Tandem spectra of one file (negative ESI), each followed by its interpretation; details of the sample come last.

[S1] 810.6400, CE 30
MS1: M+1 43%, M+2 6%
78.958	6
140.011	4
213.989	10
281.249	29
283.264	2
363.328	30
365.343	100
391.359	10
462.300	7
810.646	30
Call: Ion C47H89NO7P-, likely [M-H]- of C47H90NO7P; structure open. Likely class: Glycerophospholipids. Eluted at 7.7 min.
Peak formulas, by exact mass: 810.646 = C47H89NO7P- (precursor); 462.300 = C23H45NO6P-; 391.359 = C26H47O2-; 365.343 = C24H45O2-; 363.328 = C24H43O2-; 281.249 = C18H33O2-

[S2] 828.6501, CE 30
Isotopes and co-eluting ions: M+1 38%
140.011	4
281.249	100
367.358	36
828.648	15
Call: Fragments are those of a phosphatidylethanolamine. Mass fits PE 18:1_24:0, C47H92NO8P, as [M-H]-. Eluted at 8.0 min.
Peak formulas, by exact mass: 828.648 = C47H91NO8P- (precursor); 367.358 = C24H47O2-; 281.249 = C18H33O2-; 140.011 = C2H7NO4P-

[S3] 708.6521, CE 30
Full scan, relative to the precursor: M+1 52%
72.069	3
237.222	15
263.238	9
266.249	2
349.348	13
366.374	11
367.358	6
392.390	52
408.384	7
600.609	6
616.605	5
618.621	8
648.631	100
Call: Cer 42:1;O2, C42H83NO3, [M+CH3COO]- (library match). Class: ceramide. Eluted at 8.1 min.
Peak formulas, by exact mass: 648.631 = C42H82NO3- (C2H4O2 lost); 618.621 = C41H80NO2- (C3H6O3 lost); 616.605 = C41H78NO2- (C3H8O3 lost); 600.609 = C41H78NO- (C3H8O4 lost); 408.384 = C26H50NO2-; 392.390 = C26H50NO-; 367.358 = C24H47O2-; 366.374 = C24H48NO-; 349.348 = C24H45O-; 266.249 = C17H32NO-; 263.238 = C18H31O-; 237.222 = C16H29O-

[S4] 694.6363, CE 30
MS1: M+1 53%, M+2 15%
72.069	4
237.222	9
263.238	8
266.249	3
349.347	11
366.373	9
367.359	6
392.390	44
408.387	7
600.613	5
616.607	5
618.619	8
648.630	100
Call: Composition C43H84NO5-; not identified further. Likely class: Sphingolipids. Eluted at 8.1 min.
Peak formulas, by exact mass: 648.630 = C42H82NO3- (CH2O2 lost); 618.619 = C41H80NO2- (C2H4O3 lost); 392.390 = C26H50NO-; 367.359 = C24H47O2-; 349.347 = C24H45O-; 263.238 = C18H31O-; 237.222 = C16H29O-

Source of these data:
Organism: Homo sapiens
Acquired on: Thermo Q Exactive HF hybrid Orbitrap
Preparation in this study: Cells extracted with methanol/MTBE; reversed-phase CSH C18 UHPLC with Q Exactive HF Orbitrap, positive and negative ESI; MS-DIAL processing.
Study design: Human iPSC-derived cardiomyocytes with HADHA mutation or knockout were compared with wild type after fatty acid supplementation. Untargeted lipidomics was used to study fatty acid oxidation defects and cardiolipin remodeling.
Mass range: lowmz
Time: 12 days
Material: iPSC-derived cardiomyocytes
Method: reversed phase C18, negative mode
Treatment: fatty acid supplementation
Genotype: HADHA mutant
Study: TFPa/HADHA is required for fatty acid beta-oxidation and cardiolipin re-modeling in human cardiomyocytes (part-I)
